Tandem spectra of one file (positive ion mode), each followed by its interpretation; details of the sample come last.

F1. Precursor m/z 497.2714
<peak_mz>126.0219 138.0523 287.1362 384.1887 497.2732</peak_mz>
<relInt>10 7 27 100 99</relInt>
<label>"" "C5H9NNaO2+" "C14H20N2NaO3+" "C19H27N3NaO4+" "C25H38N4NaO5+ precursor"</label>
-> Likely formula C25H38N4O5 ([M+Na]+, ion C25H38N4NaO5+). Observed at 3.8 min.
Structure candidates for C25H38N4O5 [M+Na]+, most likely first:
CC(C)CC(NC(=O)C1CCCN1C(=O)C(Cc1ccccc1)NC(=O)C(N)C(C)C)C(=O)O (in silico), p=0.09
CCC(C)C(NC(=O)C1CCCN1C(=O)C(Cc1ccccc1)NC(=O)C(N)C(C)C)C(=O)O (in silico), p=0.06
something else, p=0.85

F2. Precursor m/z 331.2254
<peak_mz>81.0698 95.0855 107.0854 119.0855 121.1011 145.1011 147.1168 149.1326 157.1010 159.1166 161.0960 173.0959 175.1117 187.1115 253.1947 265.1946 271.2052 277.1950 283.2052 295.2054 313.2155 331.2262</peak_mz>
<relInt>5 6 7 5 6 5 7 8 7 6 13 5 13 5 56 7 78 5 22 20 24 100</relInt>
<label>"C6H9+" "C7H11+" "C8H11+" "C9H11+" "C9H13+" "C11H13+" "C11H15+" "C11H17+" "C12H13+" "C12H15+" "C11H13O+" "C12H13O+" "C12H15O+" "C13H15O+" "C19H25+" "C20H25+" "C19H27O+" "C21H25+" "C20H27O+" "C21H27O+" "C21H29O2+" "C21H31O3+ precursor"</label>
-> The ion is C21H31O3+. Observed at 3.8 min.

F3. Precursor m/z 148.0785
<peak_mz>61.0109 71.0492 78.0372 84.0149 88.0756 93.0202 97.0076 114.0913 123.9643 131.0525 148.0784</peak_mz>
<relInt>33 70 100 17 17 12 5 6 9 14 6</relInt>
<label>"C2H5S+" "C4H7O+" "C2H8NS+" "" "C4H10NO+" "" "" "C6H12NO+" "" "C6H11OS+" "C6H14NOS+ precursor"</label>
-> Likely formula C6H13NOS ([M+H]+, ion C6H14NOS+). Observed at 3.8 min.
Structure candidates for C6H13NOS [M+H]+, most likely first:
N-(2-sulfanylethyl)butanamide, CCCC(=O)NCCS, p=0.48
N-(1-sulfanylethyl)butanamide, CCCC(=O)NC(C)S, p=0.03
something else, p=0.49

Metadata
Species: Panthera pardus
Instrument: Q Exactive
Sample: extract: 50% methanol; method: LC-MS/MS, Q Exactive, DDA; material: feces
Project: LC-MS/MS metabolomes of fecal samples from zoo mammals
Tags: Feces
